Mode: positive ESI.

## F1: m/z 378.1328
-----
- 81.070 | 6591 C6H9+
- 95.085 | 4475 C7H11+
- 107.085 | 2494 C8H11+
- 109.101 | 2993 C8H13+
- 119.085 | 2304 C9H11+
- 121.101 | 2357
- 133.101 | 2151 C10H13+
- 238.049 | 2085 C14H8NO3+
- 256.060 | 7314 C14H10NO4+
- 263.236 | 3188
- 292.060 | 2265 C17H10NO4+
- 332.127 | 2590 C21H18NO3+
- 334.143 | 4516 C21H20NO3+
- 378.133 | 9999 C22H20NO5+ (precursor)
-----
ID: Tentative composition C22H20NO5+. (p = 0.59). tR 331 s.

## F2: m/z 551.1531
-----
- 81.070 | 2519 C6H9+
- 95.085 | 5258 C7H11+
- 123.080 | 2688 C8H11O+
- 285.039 | 1648 C15H9O6+
- 347.090 | 1827 C21H15O5+
- 349.070 | 1919 C20H13O6+
- 376.093 | 2165 C22H16O6+•
- 393.059 | 2575 C21H13O8+
- 411.070 | 1660 C21H15O9+
- 445.164 | 3679 C27H25O6+
- 489.153 | 3361 C28H25O8+
- 491.094 | 2212
- 533.149 | 2416
- 551.154 | 9999 C29H27O11+ (precursor)
-----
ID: Ion formula C29H27O11+; adduct and structure open. (p = 0.94). tR 326 s.

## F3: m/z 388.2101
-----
- 100.039 | 1603 C4H6NO2+
- 126.055 | 2261 C6H8NO2+
- 138.055 | 2368 C7H8NO2+
- 144.065 | 3423 C6H10NO3+
- 152.070 | 3950 C8H10NO2+
- 159.117 | 1880 C12H15+
- 173.132 | 5537 C13H17+
- 180.065 | 4946 C9H10NO3+
- 199.148 | 7245 C15H19+
- 298.179 | 3816 C19H24NO2+
- 324.195 | 3454 C21H26NO2+
- 342.205 | 9999 C21H28NO3+
- 370.200 | 2247 C22H28NO4+
- 388.210 | 4057 C22H30NO5+ (precursor)
-----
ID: Ion formula C22H30NO5+; adduct and structure open. (p = 1.00). tR 328 s.

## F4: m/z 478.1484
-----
- 215.142 | 1110
- 382.106 | 934 C24H16NO4+
- 396.085 | 3708 C24H14NO5+
- 400.117 | 1893 C24H18NO5+
- 410.101 | 6332 C25H16NO5+
- 411.107 | 2568 C22H19O8+
- 414.133 | 1234 C25H20NO5+
- 428.111 | 9008 C25H18NO6+
- 429.117 | 3388
- 442.128 | 3410 C26H20NO6+
- 446.122 | 1377 C25H20NO7+
- 460.139 | 9320 C26H22NO7+
- 461.143 | 1404
- 478.148 | 9999 C26H24NO8+ (precursor)
-----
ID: Ion formula C26H24NO8+; adduct and structure open. (p = 0.96). tR 328 s.

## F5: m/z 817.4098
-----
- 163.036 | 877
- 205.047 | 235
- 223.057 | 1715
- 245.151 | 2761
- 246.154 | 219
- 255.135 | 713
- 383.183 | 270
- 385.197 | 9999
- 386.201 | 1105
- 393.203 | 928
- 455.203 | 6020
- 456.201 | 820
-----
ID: Unassigned. tR 325 s.

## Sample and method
Source: Alternaria
Acquired on: Q Exactive
This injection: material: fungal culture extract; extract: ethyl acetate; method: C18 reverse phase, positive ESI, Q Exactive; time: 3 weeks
Title: Chemical and Genetic Fungal Diversity
Keywords: LCMS, ALTERNARIA
Repository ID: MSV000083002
